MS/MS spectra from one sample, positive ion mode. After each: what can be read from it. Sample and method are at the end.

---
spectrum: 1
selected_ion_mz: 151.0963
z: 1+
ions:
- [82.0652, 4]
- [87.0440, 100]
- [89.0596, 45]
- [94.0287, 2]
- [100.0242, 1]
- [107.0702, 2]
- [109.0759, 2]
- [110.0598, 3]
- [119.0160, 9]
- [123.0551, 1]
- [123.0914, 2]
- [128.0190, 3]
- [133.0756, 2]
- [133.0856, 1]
Composition C6H15O4+; not identified further. Likely class: Organooxygen compounds. Confidence 1.00. Observed at 0.5 min.
Peak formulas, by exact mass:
  87.0440 = C4H7O2+ (C2H8O2 lost)
  89.0596 = C4H9O2+ (C2H6O2 lost)

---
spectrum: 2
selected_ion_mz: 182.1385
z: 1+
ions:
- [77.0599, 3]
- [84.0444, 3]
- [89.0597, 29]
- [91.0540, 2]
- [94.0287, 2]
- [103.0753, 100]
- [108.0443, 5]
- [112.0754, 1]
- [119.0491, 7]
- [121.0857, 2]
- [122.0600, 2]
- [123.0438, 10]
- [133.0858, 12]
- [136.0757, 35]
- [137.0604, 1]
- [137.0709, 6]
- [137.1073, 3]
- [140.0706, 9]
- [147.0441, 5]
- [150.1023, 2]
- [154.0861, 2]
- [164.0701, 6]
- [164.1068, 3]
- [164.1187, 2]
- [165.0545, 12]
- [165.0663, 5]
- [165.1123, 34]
Composition C7H20NO4+; not identified further. Another ion of the same compound would help confirm this. Confidence 0.97. Observed at 0.7 min.
Peak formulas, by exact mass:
  89.0597 = C4H9O2+ (C3H11NO2 lost)
  103.0753 = C5H11O2+ (C2H9NO2 lost)
  133.0858 = C6H13O3+ (CH7NO lost)
  165.1123 = C7H17O4+ (NH3 lost)

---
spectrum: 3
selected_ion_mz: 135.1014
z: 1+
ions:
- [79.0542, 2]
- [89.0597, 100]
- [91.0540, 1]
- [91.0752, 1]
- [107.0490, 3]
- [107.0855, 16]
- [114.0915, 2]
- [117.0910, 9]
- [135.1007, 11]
No confident match or formula. Observed at 0.8 min.

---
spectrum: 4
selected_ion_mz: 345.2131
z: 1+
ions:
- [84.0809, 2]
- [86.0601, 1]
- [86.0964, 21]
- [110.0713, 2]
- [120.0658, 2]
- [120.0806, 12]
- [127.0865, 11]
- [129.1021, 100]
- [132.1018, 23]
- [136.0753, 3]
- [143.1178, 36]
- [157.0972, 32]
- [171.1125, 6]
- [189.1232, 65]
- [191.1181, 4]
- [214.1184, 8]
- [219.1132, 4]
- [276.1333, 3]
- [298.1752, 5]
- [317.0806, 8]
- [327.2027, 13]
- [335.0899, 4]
Ion C15H29N4O5+, likely [M+H]+ of C15H28N4O5; structure open. Likely class: Polypeptides. Confidence 1.00. Observed at 1.9 min.
Peak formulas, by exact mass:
  86.0964 = C5H12N+
  120.0806 = C8H10N+
  127.0865 = C6H11N2O+
  129.1021 = C6H13N2O+
  132.1018 = C6H14NO2+
  143.1178 = C7H15N2O+
  157.0972 = C7H13N2O2+
  171.1125 = C8H15N2O2+
  189.1232 = C8H17N2O3+
  214.1184 = C9H16N3O3+
  298.1752 = C14H24N3O4+ (CH5NO lost)
  327.2027 = C15H27N4O4+ (H2O lost)

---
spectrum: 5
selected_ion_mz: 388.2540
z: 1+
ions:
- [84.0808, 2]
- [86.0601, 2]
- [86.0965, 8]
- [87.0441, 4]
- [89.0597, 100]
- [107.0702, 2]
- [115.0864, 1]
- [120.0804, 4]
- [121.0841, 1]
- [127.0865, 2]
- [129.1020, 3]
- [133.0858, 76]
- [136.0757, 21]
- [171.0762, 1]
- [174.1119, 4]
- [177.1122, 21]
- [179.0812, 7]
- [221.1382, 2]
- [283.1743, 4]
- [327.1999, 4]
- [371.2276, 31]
Composition C16H38NO9+; not identified further. Likely class: Organooxygen compounds. Confidence 0.99. Observed at 1.9 min.
Peak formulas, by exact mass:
  87.0441 = C4H7O2+
  89.0597 = C4H9O2+
  133.0858 = C6H13O3+
  177.1122 = C8H17O4+
  327.1999 = C14H31O8+ (C2H7NO lost)
  371.2276 = C16H35O9+ (NH3 lost)

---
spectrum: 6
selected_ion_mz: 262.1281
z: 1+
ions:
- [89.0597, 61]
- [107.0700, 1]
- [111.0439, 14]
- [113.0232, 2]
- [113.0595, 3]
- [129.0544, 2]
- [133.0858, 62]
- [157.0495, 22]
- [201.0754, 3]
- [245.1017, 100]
Composition C11H20NO6+; not identified further. Confidence 0.98. Observed at 2.0 min.
Peak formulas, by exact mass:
  89.0597 = C4H9O2+
  111.0439 = C6H7O2+
  133.0858 = C6H13O3+
  157.0495 = C7H9O4+
  245.1017 = C11H17O6+ (NH3 lost)

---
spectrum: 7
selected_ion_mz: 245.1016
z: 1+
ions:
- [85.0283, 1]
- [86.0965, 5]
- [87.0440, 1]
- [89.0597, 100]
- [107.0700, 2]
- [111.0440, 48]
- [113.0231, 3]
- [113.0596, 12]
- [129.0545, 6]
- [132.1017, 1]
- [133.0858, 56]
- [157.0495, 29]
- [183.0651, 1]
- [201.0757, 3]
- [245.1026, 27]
Tentative composition C11H17O6+. Confidence 0.51. Observed at 2.0 min.
Peak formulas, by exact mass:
  89.0597 = C4H9O2+
  111.0440 = C6H7O2+
  113.0596 = C6H9O2+
  129.0545 = C6H9O3+
  133.0858 = C6H13O3+
  157.0495 = C7H9O4+ (C4H8O2 lost)
  245.1026 = C11H17O6+ (precursor)

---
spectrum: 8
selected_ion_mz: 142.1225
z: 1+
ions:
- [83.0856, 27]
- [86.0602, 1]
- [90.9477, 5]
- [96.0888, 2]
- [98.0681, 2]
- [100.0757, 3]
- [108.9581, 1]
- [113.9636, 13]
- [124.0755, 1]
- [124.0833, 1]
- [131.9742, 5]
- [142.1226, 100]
Composition C8H16NO+; not identified further. Confidence 0.97. Observed at 2.2 min.
Peak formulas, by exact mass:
  83.0856 = C6H11+ (C2H5NO lost)
  100.0757 = C5H10NO+ (C3H6 lost)
  142.1226 = C8H16NO+ (precursor)

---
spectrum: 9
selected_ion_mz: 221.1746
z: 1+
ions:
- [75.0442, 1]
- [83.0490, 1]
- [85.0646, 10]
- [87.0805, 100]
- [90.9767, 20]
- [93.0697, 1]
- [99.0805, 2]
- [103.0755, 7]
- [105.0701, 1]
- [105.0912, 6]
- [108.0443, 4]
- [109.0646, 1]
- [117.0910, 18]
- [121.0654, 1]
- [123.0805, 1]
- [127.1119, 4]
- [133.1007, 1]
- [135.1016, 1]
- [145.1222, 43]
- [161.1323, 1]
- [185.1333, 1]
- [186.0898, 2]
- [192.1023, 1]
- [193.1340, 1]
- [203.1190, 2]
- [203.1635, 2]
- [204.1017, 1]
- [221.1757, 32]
Ion C11H25O4+, likely [M+H]+ of C11H24O4; structure open. Likely class: Organooxygen compounds. Confidence 0.99. Observed at 2.6 min.
Peak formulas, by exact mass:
  85.0646 = C5H9O+
  87.0805 = C5H11O+
  103.0755 = C5H11O2+
  105.0912 = C5H13O2+
  117.0910 = C6H13O2+
  145.1222 = C8H17O2+ (C3H8O2 lost)
  221.1757 = C11H25O4+ (precursor)

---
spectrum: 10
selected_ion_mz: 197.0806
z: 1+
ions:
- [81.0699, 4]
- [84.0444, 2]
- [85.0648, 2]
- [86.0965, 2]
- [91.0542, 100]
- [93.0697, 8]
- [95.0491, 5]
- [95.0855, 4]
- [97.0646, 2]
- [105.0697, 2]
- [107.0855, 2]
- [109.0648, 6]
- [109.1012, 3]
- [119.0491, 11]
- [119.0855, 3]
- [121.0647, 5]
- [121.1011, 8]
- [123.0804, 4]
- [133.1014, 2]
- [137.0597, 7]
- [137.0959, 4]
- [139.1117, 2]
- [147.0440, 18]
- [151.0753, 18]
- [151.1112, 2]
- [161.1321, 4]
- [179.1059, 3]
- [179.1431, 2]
Composition C10H13O4+; not identified further. Confidence 1.00. Observed at 2.6 min.
Peak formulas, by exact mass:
  81.0699 = C6H9+
  91.0542 = C7H7+
  93.0697 = C7H9+
  95.0491 = C6H7O+
  95.0855 = C7H11+
  109.0648 = C7H9O+ (C3H4O3 lost)
  119.0491 = C8H7O+ (C2H6O3 lost)
  121.0647 = C8H9O+ (C2H4O3 lost)
  123.0804 = C8H11O+ (C2H2O3 lost)
  137.0597 = C8H9O2+ (C2H4O2 lost)
  147.0440 = C9H7O2+ (CH6O2 lost)
  151.0753 = C9H11O2+ (CH2O2 lost)

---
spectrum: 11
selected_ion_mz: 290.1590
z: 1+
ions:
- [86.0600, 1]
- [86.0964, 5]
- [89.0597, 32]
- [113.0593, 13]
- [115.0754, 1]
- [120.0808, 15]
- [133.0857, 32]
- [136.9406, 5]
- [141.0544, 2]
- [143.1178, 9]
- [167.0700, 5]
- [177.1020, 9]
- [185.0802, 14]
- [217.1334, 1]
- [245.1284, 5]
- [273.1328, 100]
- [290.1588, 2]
Composition C13H24NO6+; not identified further. Confidence 0.97. Observed at 2.9 min.
Peak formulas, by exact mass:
  89.0597 = C4H9O2+
  113.0593 = C6H9O2+
  133.0857 = C6H13O3+
  185.0802 = C9H13O4+
  273.1328 = C13H21O6+ (NH3 lost)
  290.1588 = C13H24NO6+ (precursor)

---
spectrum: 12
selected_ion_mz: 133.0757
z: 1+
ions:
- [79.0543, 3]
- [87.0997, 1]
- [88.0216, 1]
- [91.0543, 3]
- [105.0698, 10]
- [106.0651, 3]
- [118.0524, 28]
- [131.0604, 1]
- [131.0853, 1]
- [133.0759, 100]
Ion C8H9N2+, likely [M+H]+ of C8H8N2; structure open. Confidence 1.00. Observed at 2.9 min.
Peak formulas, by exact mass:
  79.0543 = C6H7+ (C2H2N2 lost)
  91.0543 = C7H7+ (CH2N2 lost)
  106.0651 = C7H8N+ (HCN lost)
  118.0524 = C7H6N2+•
  133.0759 = C8H9N2+ (precursor)
Candidates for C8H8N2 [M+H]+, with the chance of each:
  5-Methylbenzimidazole, Cc1ccc2nc[nH]c2c1: 30%
  5-Methyl-5H-cyclopenta[b]pyrazine, CC1C=Cc2nccnc21: 27%
  something else: 43%

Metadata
Sample origin: Homo sapiens
MS platform: Q Exactive
Preparation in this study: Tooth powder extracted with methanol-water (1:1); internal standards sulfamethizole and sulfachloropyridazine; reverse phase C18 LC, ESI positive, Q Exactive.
Material: tooth powder
Extract: methanol-water (1:1)
Method: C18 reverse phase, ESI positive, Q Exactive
Clinical group: no disease reported
Data set: phase2 1000 teeth
Tags: Teeth, Stains
Accession: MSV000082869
